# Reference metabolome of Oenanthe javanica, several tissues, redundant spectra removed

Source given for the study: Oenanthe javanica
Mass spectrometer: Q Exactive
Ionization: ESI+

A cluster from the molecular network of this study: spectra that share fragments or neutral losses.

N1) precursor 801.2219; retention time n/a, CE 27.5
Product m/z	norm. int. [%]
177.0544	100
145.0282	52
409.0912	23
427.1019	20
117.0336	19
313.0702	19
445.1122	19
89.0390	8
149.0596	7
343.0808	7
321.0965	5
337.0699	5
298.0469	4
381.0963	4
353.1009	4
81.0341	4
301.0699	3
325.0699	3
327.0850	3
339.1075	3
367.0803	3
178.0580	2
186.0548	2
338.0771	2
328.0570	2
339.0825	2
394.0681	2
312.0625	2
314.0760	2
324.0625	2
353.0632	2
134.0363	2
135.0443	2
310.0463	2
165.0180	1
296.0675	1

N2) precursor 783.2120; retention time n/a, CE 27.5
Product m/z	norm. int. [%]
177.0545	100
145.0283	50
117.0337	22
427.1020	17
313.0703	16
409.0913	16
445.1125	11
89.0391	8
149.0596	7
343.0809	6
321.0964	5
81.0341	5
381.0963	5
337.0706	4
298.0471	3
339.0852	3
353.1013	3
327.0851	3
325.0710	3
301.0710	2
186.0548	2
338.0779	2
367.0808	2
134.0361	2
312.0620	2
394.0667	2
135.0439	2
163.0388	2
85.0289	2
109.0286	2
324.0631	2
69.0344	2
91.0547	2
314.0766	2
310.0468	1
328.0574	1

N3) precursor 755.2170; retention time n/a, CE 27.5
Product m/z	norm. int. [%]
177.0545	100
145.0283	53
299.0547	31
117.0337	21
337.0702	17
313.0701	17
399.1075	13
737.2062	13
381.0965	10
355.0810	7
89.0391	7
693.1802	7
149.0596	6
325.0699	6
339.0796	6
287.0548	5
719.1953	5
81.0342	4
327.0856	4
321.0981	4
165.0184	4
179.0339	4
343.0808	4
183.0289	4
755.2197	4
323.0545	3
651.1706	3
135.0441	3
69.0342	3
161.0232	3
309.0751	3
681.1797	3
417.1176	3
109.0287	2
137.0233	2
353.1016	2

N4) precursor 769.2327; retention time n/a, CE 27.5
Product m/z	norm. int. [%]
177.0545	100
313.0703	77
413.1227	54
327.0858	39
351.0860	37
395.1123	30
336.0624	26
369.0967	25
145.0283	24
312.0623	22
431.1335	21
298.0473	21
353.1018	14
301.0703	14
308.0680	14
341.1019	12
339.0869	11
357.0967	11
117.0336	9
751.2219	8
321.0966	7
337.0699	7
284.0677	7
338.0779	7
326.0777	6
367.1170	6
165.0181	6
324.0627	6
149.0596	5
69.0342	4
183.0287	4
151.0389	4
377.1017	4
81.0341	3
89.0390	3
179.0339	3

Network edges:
N1 vs N2: delta m/z 18.0099, +H2O
N1 vs N3: delta m/z 46.0049, +CH2O2
N1 vs N4: delta m/z 31.9892, +O2

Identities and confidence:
N1: Fragment formulas: 427.1019 C22H19O9+, 409.0912 C22H17O8+, 313.0702 C17H13O6+, 177.0544 C10H9O3+, 145.0282 C9H5O2+, 117.0336 C8H5O+. isoscoparin 2''-[6-(E)-feruloylglucoside], COc1cc(C=CC(=O)OCC2OC(OC3C(c4c(O)cc5oc(-c6ccc(O)c(OC)c6)cc(=O)c5c4O)OC(CO)C(O)C3O)C(O)C(O)C2O)ccc1O or a close isomer (C38H40O19, [M+H]+).
N2: Ion C38H39O18+, likely [M+H]+ of C38H38O18; structure open.
N3: Ion C37H39O17+, likely [M+H]+ of C37H38O17; structure open. Class: Flavonoids.
N4: Ion C38H41O17+, likely [M+H]+ of C38H40O17; structure open.
